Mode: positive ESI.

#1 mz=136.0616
**MAIN PEAKS (above 15% of base peak)** 92.0251 [C4H2N3+ loss of CH4N2]	94.0655	119.0350 [C5H3N4+ loss of NH3]	136.0620 [precursor]
**OTHER PEAKS (below 15%)** 78.0336	92.0496	93.0457	109.0518 [C4H5N4+ loss of HCN]	110.0345	120.0370
What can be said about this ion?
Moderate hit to Adenine, n1cnc2c(N)nc[nH]c1-2; C5H5N5 as [M+H]+. The formula is firmer than the structure. Belongs to Organoheterocyclic compounds / Imidazopyrimidines. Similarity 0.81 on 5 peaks. Retention time: 20 s.

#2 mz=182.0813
**MAIN PEAKS (above 15% of base peak)** 91.0548 [C7H7+ benzyl/tropylium]	95.0500 [C6H7O+ (*c1ccc(O)cc1)]	105.0444	107.0508	119.0498 [C8H7O+ loss of CH5NO2]	123.0449 [C7H7O2+ loss of C2H5NO]	136.0762 [C8H10NO+ tyrosine immonium]
**OTHER PEAKS (below 15%)** 92.0574	147.0450 [C9H7O2+ loss of H2O + NH3]	165.0538
Identity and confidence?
Tyrosine, C9H11NO3, [M+H]+, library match (level 2). SMILES NC(Cc1ccc(O)cc1)C(=O)O Stereochemistry is not determined. Retention time: 23 s.

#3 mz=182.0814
**MAIN PEAKS (above 15% of base peak)** 91.0548 [C7H7+ benzyl/tropylium]	95.0503 [C6H7O+ (*c1ccc(O)cc1)]	105.0449	107.0496 [C7H7O+ hydroxybenzyl]	119.0492 [C8H7O+ loss of CH5NO2]	123.0443 [C7H7O2+ loss of C2H5NO]	136.0763 [C8H10NO+ tyrosine immonium]
**OTHER PEAKS (below 15%)** 77.0394 [C6H5+ phenyl]	103.0543 [C8H7+ loss of CH5NO3]	147.0453 [C9H7O2+ loss of H2O + NH3]
What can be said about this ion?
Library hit: Tyrosine; C9H11NO3; [M+H]+; NC(Cc1ccc(O)cc1)C(=O)O. Retention time: 24 s.

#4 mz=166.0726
**MAIN PEAKS (above 15% of base peak)** 124.0506 [C5H6N3O+ loss of CH2N2]	149.0461 [C6H5N4O+ loss of NH3]	166.0731 [precursor]
**OTHER PEAKS (below 15%)** 95.0496	105.0448	107.0249 [C5H3N2O+ loss of CH5N3]	110.0345 [C4H4N3O+ loss of C2H4N2]	119.0494	135.0303 [C5H3N4O+ loss of CH5N]	153.0411
What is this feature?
Ion C6H8N5O+, likely [M+H]+ of C6H7N5O; structure open. Likely class: Imidazopyrimidines. Confidence 0.99. Retention time: 29 s.
Chance of each structure for C6H7N5O [M+H]+: 7-MeG, Cn1cnc2nc(N)nc(O)c21, p=0.35; 1-Methylguanine, Cn1c(N)nc2nc[nH]c2c1=O, p=0.05; not listed, p=0.60

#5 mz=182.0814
**MAIN PEAKS (above 15% of base peak)** 91.0551 [C7H7+ benzyl/tropylium]	95.0498 [C6H7O+ (*c1ccc(O)cc1)]	107.0497 [C7H7O+ hydroxybenzyl]	119.0492 [C8H7O+ loss of CH5NO2]	123.0441 [C7H7O2+ loss of C2H5NO]	136.0758 [C8H10NO+ tyrosine immonium]
**OTHER PEAKS (below 15%)** 105.0443	109.0656 [C7H9O+ (*Cc1ccc(O)cc1)]	118.0642	147.0427
Which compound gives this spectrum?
[M+H]+, C9H11NO3, NC(Cc1ccc(O)cc1)C(=O)O, Tyrosine [level 2]. Belongs to Carboxylic acids and derivatives. Retention time: 30 s.

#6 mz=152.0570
**MAIN PEAKS (above 15% of base peak)** 110.0350 [C4H4N3O+ loss of CH2N2]	134.9402	135.0305 [C5H3N4O+ loss of NH3]	152.0571 [precursor]
**OTHER PEAKS (below 15%)** 107.0355 [C4H3N4+ loss of CH3NO]	108.0425	109.0521 [C4H5N4+ loss of HNCO]	116.9320	134.0478	136.0383 [C5H4N4O+•]
Identity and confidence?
The ion is C5H6N5O+. Confidence 1.00. Retention time: 66 s.

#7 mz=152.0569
**MAIN PEAKS (above 15% of base peak)** 110.0349 [C4H4N3O+ loss of CH2N2]	135.0304 [C5H3N4O+ loss of NH3]	152.0565 [precursor]
**OTHER PEAKS (below 15%)** 80.0251	107.0358 [C4H3N4+ loss of CH3NO]	108.0427	109.0524	116.9317	134.9450	136.0358
What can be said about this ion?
The ion is C5H6N5O+. Confidence 1.00. Retention time: 68 s.

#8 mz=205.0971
**MAIN PEAKS (above 15% of base peak)** 115.0546 [C9H7+ loss of C2H6N2O2]	118.0651 [C8H8N+ (*c1c[nH]c2ccccc12)]	130.0659 [C9H8N+ indolylmethyl (quinolinium)]	132.0804 [C9H10N+ (*Cc1c[nH]c2ccccc12)]	142.0654 [C10H8N+ loss of CH5NO2]	143.0732 [C10H9N+•]	144.0808 [C10H10N+ loss of CH3NO2]	146.0600 [C9H8NO+ loss of C2H5NO]	159.0920 [C10H11N2+ tryptophan immonium]	188.0703 [C11H10NO2+ loss of NH3]
Best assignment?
[M+H]+, C11H12N2O2, NC(Cc1c[nH]c2ccccc12)C(=O)O, Tryptophan [level 2]. Retention time: 172 s.

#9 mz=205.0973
**MAIN PEAKS (above 15% of base peak)** 115.0542 [C9H7+ loss of C2H6N2O2]	118.0656 [C8H8N+ (*c1c[nH]c2ccccc12)]	130.0651 [C9H8N+ indolylmethyl (quinolinium)]	132.0808 [C9H10N+ (*Cc1c[nH]c2ccccc12)]	142.0655 [C10H8N+ loss of CH5NO2]	143.0728 [C10H9N+•]	144.0806 [C10H10N+ loss of CH3NO2]	146.0603 [C9H8NO+ loss of C2H5NO]	170.0600 [C11H8NO+ loss of H2O + NH3]	188.0705 [C11H10NO2+ loss of NH3]
Which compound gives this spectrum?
Neutral formula C11H12N2O2 ([M+H]+); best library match Tryptophan, SMILES NC(Cc1c[nH]c2ccccc12)C(=O)O. Class: Indoles and derivatives. Retention time: 173 s.

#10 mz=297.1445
**MAIN PEAKS (above 15% of base peak)** 126.0550 [C6H8NO2+]	192.1020 [C11H14NO2+]	194.1174 [C11H16NO2+]	210.1125 [C11H16NO3+ loss of C3H5NO2]	255.1337 [C12H19N2O4+ loss of C2H2O]	297.1446 [precursor]
**OTHER PEAKS (below 15%)** 84.0817 [C5H10N+]	164.0711 [C9H10NO2+]	193.1045	211.1442 [C11H19N2O2+ loss of C3H2O3]
Which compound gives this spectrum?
Ion C14H21N2O5+, likely [M+H]+ of C14H20N2O5; structure open. Confidence 0.97. Retention time: 181 s.
Chance of each structure for C14H20N2O5 [M+H]+: CC(=O)NC(CCCCn1cc(O)c(=O)cc1C)C(=O)O (in silico), p=0.07; CC(=O)NC(CCCCn1ccc(=O)c(O)c1C)C(=O)O (in silico), p=0.05; CC(=O)NC(CCCCNCC(=O)c1ccco1)C(=O)O (in silico), p=0.04; not listed, p=0.84

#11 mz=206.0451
**MAIN PEAKS (above 15% of base peak)** 132.0445 [C8H6NO+ loss of C2H2O3]	160.0399 [C9H6NO2+ loss of CH2O2]	178.0501 [C9H8NO3+ loss of CO]
**OTHER PEAKS (below 15%)** 104.0500 [C7H6N+]	105.0357	120.0821	133.0485	161.0422	179.0535	206.0464 [precursor]
Which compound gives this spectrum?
C10H7NO4, seen as [M+H]+. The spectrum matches xanthurenic acid, O=C(O)c1cc(=O)c2cccc(O)c2[nH]1 (MSI level 2). No standard was run, so an isomer is possible. (Organoheterocyclic compounds / Quinolines and derivatives). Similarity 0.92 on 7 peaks. Retention time: 189 s.

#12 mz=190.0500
**MAIN PEAKS (above 15% of base peak)** 116.0494 [C8H6N+ loss of C2H2O3]	144.0445 [C9H6NO+ loss of CH2O2]	162.0552 [C9H8NO2+ loss of CO]
**OTHER PEAKS (below 15%)** 89.0392 [C7H5+]	117.0549	130.0655	145.0496	146.0601	163.0582	190.0468
Identity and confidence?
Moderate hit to Kynurenic acid, O=C(O)c1cc(O)c2ccccc2n1; C10H7NO3 as [M+H]+. The formula is firmer than the structure. Alternative with the same formula: 1-oxo-1,2-dihydroisoquinoline-3-carboxylic acid (O=C(O)c1cc2ccccc2c(=O)[nH]1). Compound class: Organoheterocyclic compounds / Quinolines and derivatives. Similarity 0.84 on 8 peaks. Retention time: 194 s.

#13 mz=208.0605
**MAIN PEAKS (above 15% of base peak)** 116.0496 [C8H6N+ loss of C2H4O4]	134.0603 [C8H8NO+ loss of C2H2O3]	144.0447 [C9H6NO+ loss of CH2O2 + H2O]	162.0552 [C9H8NO2+ loss of CH2O2]
**OTHER PEAKS (below 15%)** 89.0399	92.0504	145.0470	148.0401 [C8H6NO2+ loss of C2H4O2]	163.0586
Annotation?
Ion C10H10NO4+, likely [M+H]+ of C10H9NO4; structure open. Likely class: Indoles and derivatives. Confidence 1.00. Retention time: 199 s.
Chance of each structure for C10H9NO4 [M+H]+: 2-(7-hydroxy-2-oxo-1,3-dihydroindol-3-yl)acetic acid, O=C(O)CC1C(=O)Nc2c(O)cccc21, p=0.14; 2-(6-hydroxy-2-oxo-1,3-dihydroindol-3-yl)acetic acid, O=C(O)CC1C(=O)Nc2cc(O)ccc21, p=0.05; 2-(5-hydroxy-2-oxo-1,3-dihydroindol-3-yl)acetic acid, O=C(O)CC1C(=O)Nc2ccc(O)cc21 (in silico), p=0.03; not listed, p=0.78

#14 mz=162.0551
**MAIN PEAKS (above 15% of base peak)** 89.0398	107.0491 [C7H7O+ loss of C2HNO]	116.0500 [C8H6N+ loss of CH2O2]	134.0610 [C8H8NO+ loss of CO]	144.0453 [C9H6NO+ loss of H2O]	162.0550 [precursor]
**OTHER PEAKS (below 15%)** 105.0358	106.0649 [C7H8N+ loss of C2O2]	117.0527	145.0469
Identity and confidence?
The ion is C9H8NO2+. Likely class: Quinolines and derivatives. May be an in-source fragment. Confidence 1.00. Retention time: 199 s.

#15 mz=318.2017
**MAIN PEAKS (above 15% of base peak)** 72.0819 [C4H10N+]	86.0973 [C5H12N+]	102.0933	114.0923 [C6H12NO+]	120.0817 [C8H10N+]	129.1020 [C6H13N2O+]	159.1129 [C7H15N2O2+]	173.1287 [C8H17N2O2+]	219.1126 [C12H15N2O2+ loss of C2H13NO3]
**OTHER PEAKS (below 15%)** 84.0813 [C5H10N+]
What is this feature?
Ion C14H28N3O5+, likely [M+H]+ of C14H27N3O5; structure open. Likely class: Carboxylic acids and derivatives. Confidence 0.91. Retention time: 205 s.
Chance of each structure for C14H27N3O5 [M+H]+: Ser-Val-Leu, CC(C)CC(NC(=O)C(NC(=O)C(N)CO)C(C)C)C(=O)O, p=0.13; Ser-Val-Ile, CCC(C)C(NC(=O)C(NC(=O)C(N)CO)C(C)C)C(=O)O, p=0.07; not listed, p=0.80

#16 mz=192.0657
**MAIN PEAKS (above 15% of base peak)** 128.0498 [C9H6N+ loss of CH2O2 + H2O]	132.0443 [C8H6NO+ loss of C2H4O2]	146.0603 [C9H8NO+ loss of CH2O2]
**OTHER PEAKS (below 15%)** 91.0549 [C7H7+]	104.0509	117.0599	118.0648 [C8H8N+ loss of C2H2O3]	129.0505	147.0632
Which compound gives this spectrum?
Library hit: (2-oxo-2,3-dihydro-1H-indol-3-yl)acetic acid; C10H9NO3; [M+H]+; O=C(O)CC1C(O)=Nc2ccccc21. The spectrum does not separate it from 2-oxo-1,2,3,4-tetrahydroquinoline-4-carboxylic acid (O=C1CC(C(=O)O)c2ccccc2N1). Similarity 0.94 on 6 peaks. Retention time: 217 s.

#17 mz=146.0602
**MAIN PEAKS (above 15% of base peak)** 128.0499 [C9H6N+ loss of H2O]	129.0492	146.0614 [precursor]
**OTHER PEAKS (below 15%)** 91.0541 [C7H7+ loss of C2HNO]	102.0479	105.0453	117.0555	118.0649 [C8H8N+ loss of CO]	122.0181	132.0464
Identity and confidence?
The ion is C9H8NO+. May be an in-source fragment. Confidence 0.97. Retention time: 217 s.

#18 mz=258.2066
**MAIN PEAKS (above 15% of base peak)** 222.1846 [C14H24NO+ loss of 2 H2O]	240.1961 [C14H26NO2+ loss of H2O]	258.2068 [precursor]
**OTHER PEAKS (below 15%)** 70.0657	81.0715	95.0864 [C7H11+]	130.0651	223.1897	234.9489	241.2005
Annotation?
Ion C14H28NO3+, likely [M+H]+ of C14H27NO3; structure open. Confidence 0.93. Retention time: 222 s.
Chance of each structure for C14H27NO3 [M+H]+: CC1NC(CCCCCCCC(=O)O)CCC1O, p=0.21; not listed, p=0.79

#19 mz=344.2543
**MAIN PEAKS (above 15% of base peak)** 72.0816 [C4H10N+]	86.0971 [C5H12N+]	185.1650 [C10H21N2O+]
**OTHER PEAKS (below 15%)** 70.0667	132.1020 [C6H14NO2+]	156.0770 [C6H10N3O2+]	183.1483	187.1435 [C9H19N2O2+]	229.1560 [C11H21N2O3+]	231.1701 [C11H23N2O3+]
What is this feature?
Ion C17H34N3O4+, likely [M+H]+ of C17H33N3O4; structure open. Confidence 0.94. Retention time: 230 s.

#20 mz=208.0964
**MAIN PEAKS (above 15% of base peak)** 91.0550 [C7H7+]	105.0702 [C8H9+]
**OTHER PEAKS (below 15%)** 103.0544 [C8H7+]	104.9588	105.0470	138.9642	156.9755	174.9836	184.9715
What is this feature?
The ion is C11H14NO3+. Confidence 1.00. Retention time: 237 s.

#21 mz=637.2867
**MAIN PEAKS (above 15% of base peak)** 166.0868 [C9H12NO2+]	311.1392 [C18H19N2O3+]	312.1447	337.1191 [C19H17N2O4+]	339.1316 [C14H19N4O6+]	452.2192 [C25H30N3O5+]	453.2232	478.1977 [C26H28N3O6+]	479.2001	619.2773 [C33H39N4O8+ loss of H2O]
Annotation?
Ion C33H41N4O9+, likely [M+H]+ of C33H40N4O9; structure open. Confidence 0.91. Retention time: 244 s.
Chance of each structure for C33H40N4O9 [M+H]+: CC1=C(CCC(=O)O)C(=Cc2[nH]c(CC3NC(=O)C(C(O)CO)=C3C)c(C)c2CCC(=O)O)N=C1C=C1NC(=O)C(C)=C1CCO (in silico), p=0.06; Cc1c(C=O)[nH]c(Cc2[nH]c3c(c2C)C(=O)C(C(=O)O)C3c2[nH]c(CC3NC(=O)C(CO)C3C)c(C)c2CCC(=O)O)c1CCO (in silico), p=0.04; not listed, p=0.90

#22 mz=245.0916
**MAIN PEAKS (above 15% of base peak)** 115.0549 [C9H7+]	130.0655 [C9H8N+]	142.0658 [C10H8N+]	170.0602 [C11H8NO+ loss of C2H5NO2]
**OTHER PEAKS (below 15%)** 103.0553	105.0726	131.0501	131.0722	171.0638	236.0811
What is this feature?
Ion C13H13N2O3+, likely [M+H]+ of C13H12N2O3; structure open. Likely class: Carboxylic acids and derivatives. Confidence 0.97. Retention time: 246 s.
Chance of each structure for C13H12N2O3 [M+H]+: Indolyl-3-acryloylglycine, O=C(O)CNC(=O)C=Cc1c[nH]c2ccccc12, p=0.30; 2-[3-(1H-indol-2-yl)prop-2-enoylamino]acetic acid, O=C(O)CNC(=O)C=Cc1cc2ccccc2[nH]1, p=0.18; not listed, p=0.52

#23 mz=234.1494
**MAIN PEAKS (above 15% of base peak)** 145.0892 [C10H11N+•]	172.0760 [C11H10NO+ loss of C3H10O]	173.0829 [C11H11NO+•]	186.0914 [C12H12NO+ loss of C2H8O]	201.1143 [C13H15NO+•]
**OTHER PEAKS (below 15%)** 157.0880 [C11H11N+•]	187.0949	188.1058	202.1157	216.1392 [C14H18NO+ loss of H2O]
Annotation?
The ion is C14H20NO2+. Likely class: Indoles and derivatives. Confidence 1.00. Retention time: 252 s.

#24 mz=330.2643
**MAIN PEAKS (above 15% of base peak)** 95.0860 [C7H11+]	294.2416	312.2536 [C18H34NO3+ loss of H2O]	313.2574	330.2643 [precursor]
**OTHER PEAKS (below 15%)** 81.0709 [C6H9+]	144.1384 [C8H18NO+]	255.1149	276.2322 [C18H30NO+ loss of 3 H2O]	295.2431
Best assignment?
The ion is C18H36NO4+. Confidence 0.99. Retention time: 261 s.

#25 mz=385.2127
**MAIN PEAKS (above 15% of base peak)** 121.0649 [C8H9O+]	149.0597 [C9H9O2+]	220.1338 [C13H18NO2+]	237.1598 [C13H21N2O2+]
**OTHER PEAKS (below 15%)** 72.0821	107.0495 [C7H7O+]	150.0635	221.1369	238.1638	385.2143 [precursor]
Identity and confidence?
The ion is C22H29N2O4+. Confidence 0.99. Retention time: 263 s.

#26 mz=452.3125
**MAIN PEAKS (above 15% of base peak)** 110.0716 [C5H8N3+]	156.0772 [C6H10N3O2+]	406.3068 [C23H40N3O3+ loss of CH2O2]	452.3120 [precursor]
**OTHER PEAKS (below 15%)** 112.0874 [C5H10N3+]	157.0780	407.3042	408.3229	409.3259	450.2918
Best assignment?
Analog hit: *NC(Cc1ncc[nH]1)C(=O)O with * = one 18:2 acyl chain | [M+H]+ | delta +34.0055 | +H2O2. (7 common, 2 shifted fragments) That gives C24H41N3O5 ([M+H]+). The scaffold is a hypothesis. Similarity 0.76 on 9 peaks. Retention time: 289 s.

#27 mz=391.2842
**MAIN PEAKS (above 15% of base peak)** 133.1018 [C10H13+]	135.1167 [C10H15+]	147.1174 [C11H15+]	149.1331 [C11H17+]	159.1173 [C12H15+]	161.1326 [C12H17+]	173.1326 [C13H17+]	337.2526 [C24H33O+ loss of 3 H2O]	355.2634 [C24H35O2+ loss of 2 H2O]	356.2666
Identity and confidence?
Ion C24H39O4+, likely [M+H]+ of C24H38O4; structure open. Likely class: Steroids and steroid derivatives. Confidence 0.81. Retention time: 315 s.
Chance of each structure: CC(CCC(=O)O)C1CCC2C3CC(=O)C4CC(O)CCC4(C)C3CCC12C as [M+H]+, p=0.16; 3beta,7beta-Dihydroxychol-5-en-24-oic Acid, CC(CCC(=O)O)C1CCC2C3C(O)C=C4CC(O)CCC4(C)C3CCC12C as [M+H]+, p=0.06; Muricholic acid, CC(CCC(=O)O)C1CCC2C3C(O)C(O)C4CC(O)CCC4(C)C3CCC12C as [M+H-H2O]+, p=0.04; 12alpha-hydroxy-3-oxo-5beta-cholan-24-oate, CC(CCC(=O)O)C1CCC2C3CCC4CC(=O)CCC4(C)C3CC(O)C12C as [M+H]+, p=0.04; not listed, p=0.70

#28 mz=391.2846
**MAIN PEAKS (above 15% of base peak)** 133.1015 [C10H13+]	135.1170 [C10H15+]	147.1169 [C11H15+]	159.1173 [C12H15+]	161.1324 [C12H17+]	173.1322 [C13H17+]	213.1646 [C16H21+]	337.2526 [C24H33O+ loss of 3 H2O]	355.2636 [C24H35O2+ loss of 2 H2O]	356.2667
Annotation?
Ion C24H39O4+, likely [M+H]+ of C24H38O4; structure open. Likely class: Steroids and steroid derivatives. Confidence 0.81. Retention time: 317 s.
Chance of each structure: CC(CCC(=O)O)C1CCC2C3CC(=O)C4CC(O)CCC4(C)C3CCC12C as [M+H]+, p=0.16; 3beta,7beta-Dihydroxychol-5-en-24-oic Acid, CC(CCC(=O)O)C1CCC2C3C(O)C=C4CC(O)CCC4(C)C3CCC12C as [M+H]+, p=0.06; Muricholic acid, CC(CCC(=O)O)C1CCC2C3C(O)C(O)C4CC(O)CCC4(C)C3CCC12C as [M+H-H2O]+, p=0.04; 12alpha-hydroxy-3-oxo-5beta-cholan-24-oate, CC(CCC(=O)O)C1CCC2C3CCC4CC(=O)CCC4(C)C3CC(O)C12C as [M+H]+, p=0.04; not listed, p=0.70

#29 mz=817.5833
**MAIN PEAKS (above 15% of base peak)** 355.2636 [C24H35O2+]	356.2667	373.2742 [C24H37O3+]	374.2775
**OTHER PEAKS (below 15%)** 159.1170 [C12H15+]	337.2532 [C24H33O+]	338.2557	343.2622	357.2697	391.2848
What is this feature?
The ion is C48H81O10+. Likely class: Steroids and steroid derivatives. Confidence 1.00. Retention time: 319 s.
Chance of each structure for C24H40O5 [2M+H]+: cholic acid, CC(CCC(=O)O)C1CCC2C3C(O)CC4CC(O)CCC4(C)C3CC(O)C12C, p=0.30; not listed, p=0.70

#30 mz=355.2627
**MAIN PEAKS (above 15% of base peak)** 133.1018 [C10H13+]	143.0859 [C11H11+]	145.1014 [C11H13+]	159.1186	171.1159	183.1183	185.1337 [C14H17+]	199.1501	353.2473	355.2633 [precursor]
What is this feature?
The ion is C24H35O2+. Likely class: Steroids and steroid derivatives. Confidence 0.98. Retention time: 323 s.
Chance of each structure for C24H38O4 [M+H-2H2O]+: Apocholic acid, CC(CCC(=O)O)C1CCC2=C3CCC4CC(O)CCC4(C)C3CC(O)C21C, p=0.10; 3a,7k-chenodeoxy-cholic-acid, CC(CCC(=O)O)C1CCC2C3C(=O)CC4CC(O)CCC4(C)C3CCC12C, p=0.05; 7-Ketoisodeoxycholic acid, CC(CCC(=O)O)C1CCC2C3C(=O)CC4CCCCC4(C)C3CC(O)C12C, p=0.04; not listed, p=0.81

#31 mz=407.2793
**MAIN PEAKS (above 15% of base peak)** 145.1006 [C11H13+]	159.1157	199.1478 [C15H19+]	213.1647 [C16H21+]	243.1386	307.2427 [C23H31+]	335.2345	353.2480 [C24H33O2+ loss of 3 H2O]	354.2492	371.2599 [C24H35O3+ loss of 2 H2O]
Annotation?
Neutral formula C24H38O5 ([M+H]+); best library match 3-alpha-7-beta-12-keto, SMILES CC(CCC(=O)O)C1CCC2C3C(O)CC4CC(O)CCC4(C)C3CC(=O)C12C. No standard was run, so an isomer is possible. Compound class: Steroids and steroid derivatives. Retention time: 324 s.

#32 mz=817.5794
**MAIN PEAKS (above 15% of base peak)** 337.2522 [C24H33O+]	355.2639 [C24H35O2+]	356.2654	373.2744 [C24H37O3+]	374.2771	391.2846 [C24H39O4+]
**OTHER PEAKS (below 15%)** 353.2490 [C24H33O2+]	371.2593 [C24H35O3+]	389.2706 [C24H37O4+]	392.2860
What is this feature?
The ion is C48H81O10+. Confidence 1.00. Retention time: 330 s.
Chance of each structure for C24H40O5 [2M+H]+: Muricholic acid, CC(CCC(=O)O)C1CCC2C3C(O)C(O)C4CC(O)CCC4(C)C3CCC12C, p=0.30; 3beta,5alpha,6beta-Trihydroxycholan-24-oic Acid, CC(CCC(=O)O)C1CCC2C3CC(O)C4(O)CC(O)CCC4(C)C3CCC12C, p=0.04; 1beta,3alpha,7alpha-Trihydroxy-5beta-cholan-24-oic Acid, CC(CCC(=O)O)C1CCC2C3C(O)CC4CC(O)CC(O)C4(C)C3CCC12C, p=0.03; not listed, p=0.63

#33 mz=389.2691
**MAIN PEAKS (above 15% of base peak)** 133.1013 [C10H13+]	135.1175 [C10H15+]	145.1017 [C11H13+]	147.1168 [C11H15+]	157.1012 [C12H13+]	159.1172 [C12H15+]	335.2358	353.2474 [C24H33O2+ loss of 2 H2O]	371.2588 [C24H35O3+ loss of H2O]	389.2702 [precursor]
Which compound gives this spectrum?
The ion is C24H37O4+. Likely class: Steroids and steroid derivatives. Confidence 1.00. Retention time: 338 s.
Chance of each structure: CC(CCC(=O)O)C1CCC2C3C(=O)C(O)C4CC(O)CCC4(C)C3CCC12C as [M+H-H2O]+, p=0.30; 9(11),(5beta)-Cholenic acid-3alpha-ol-12-one, CC(CCC(=O)O)C1CCC2C3CCC4CC(O)CCC4(C)C3=CC(=O)C12C as [M+H]+, p=0.07; 3beta-Hydroxy-11-oxo-5beta-chol-8-en-24-oic Acid, CC(CCC(=O)O)C1CCC2C3=C(C(=O)CC21C)C1(C)CCC(O)CC1CC3 as [M+H]+, p=0.05; 3,6-Diketocholanic acid, CC(CCC(=O)O)C1CCC2C3CC(=O)C4CC(=O)CCC4(C)C3CCC12C as [M+H]+, p=0.04; not listed, p=0.54

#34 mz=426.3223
**MAIN PEAKS (above 15% of base peak)** 355.2646 [C24H35O2+ loss of H9NO3]	356.2663
**OTHER PEAKS (below 15%)** 145.1015 [C11H13+]	161.1330 [C12H17+]	199.1480 [C15H19+]	213.1624	245.1560	337.2519 [C24H33O+ loss of H11NO4]	371.2567	373.2737 [C24H37O3+ loss of 2 H2O + NH3]
Identity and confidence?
[M+NH4]+ of C24H40O5. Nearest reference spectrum cholic acid, CC(CCC(=O)O)C1CCC2C3C(O)CC4CC(O)CCC4(C)C3CC(O)C12C; the fit is partial, so an isomer is as likely. Belongs to Lipids and lipid-like molecules > Steroids and steroid derivatives. Retention time: 343 s.

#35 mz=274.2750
**MAIN PEAKS (above 15% of base peak)** 274.2742 [precursor]
**OTHER PEAKS (below 15%)** 81.0707 [C6H9+]	88.0761 [C4H10NO+]	106.0872 [C4H12NO2+]	206.1180	215.1217	224.1238	230.2483 [C14H32NO+ loss of C2H4O]	234.9525	256.2651 [C16H34NO+ loss of H2O]
What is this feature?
The ion is C16H36NO2+. Confidence 0.92. Retention time: 344 s.
Chance of each structure: Lauryldiethanolamine, CCCCCCCCCCCCN(CCO)CCO as [M+H]+, p=0.27; Palmitic acid, CCCCCCCCCCCCCCCC(=O)O as [M+NH4]+, p=0.10; not listed, p=0.63

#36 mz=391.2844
**MAIN PEAKS (above 15% of base peak)** 147.1172 [C11H15+]	159.1173 [C12H15+]	161.1327 [C12H17+]	199.1470	201.1638 [C15H21+]	215.1793 [C16H23+]	309.2586 [C23H33+ loss of CH6O4]	327.2690 [C23H35O+ loss of CH2O2 + H2O]	337.2535 [C24H33O+ loss of 3 H2O]	355.2641 [C24H35O2+ loss of 2 H2O]
What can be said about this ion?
Putatively 12-Ketolithocholic acid (C24H38O4, [M+H]+): CC(CCC(=O)O)C1CCC2C3CCC4CC(O)CCC4(C)C3CC(=O)C12C. Retention time: 354 s.

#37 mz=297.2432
**MAIN PEAKS (above 15% of base peak)** 81.0712	93.0702 [C7H9+]	95.0859 [C7H11+]	107.0849 [C8H11+]	109.1017 [C8H13+]	121.1018 [C9H13+]	133.1023 [C10H13+]	135.1174 [C10H15+]	161.1334 [C12H17+]	279.2330 [C18H31O2+ loss of H2O]
What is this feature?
The ion is C18H33O3+. Confidence 1.00. Retention time: 360 s.

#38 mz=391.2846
**MAIN PEAKS (above 15% of base peak)** 145.1013 [C11H13+]	147.1169 [C11H15+]	149.1326 [C11H17+]	199.1478 [C15H19+]	201.1643 [C15H21+]	215.1793 [C16H23+]	309.2577 [C23H33+ loss of CH6O4]	310.2613	337.2526 [C24H33O+ loss of 3 H2O]	355.2632 [C24H35O2+ loss of 2 H2O]
Annotation?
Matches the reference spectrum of 12-Ketolithocholic acid. Formula C24H38O4, ion [M+H]+, structure CC(CCC(=O)O)C1CCC2C3CCC4CC(O)CCC4(C)C3CC(=O)C12C. Compound class: Steroids and steroid derivatives. Retention time: 365 s.

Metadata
Species: Mus musculus
Instrument: maXis
Preparation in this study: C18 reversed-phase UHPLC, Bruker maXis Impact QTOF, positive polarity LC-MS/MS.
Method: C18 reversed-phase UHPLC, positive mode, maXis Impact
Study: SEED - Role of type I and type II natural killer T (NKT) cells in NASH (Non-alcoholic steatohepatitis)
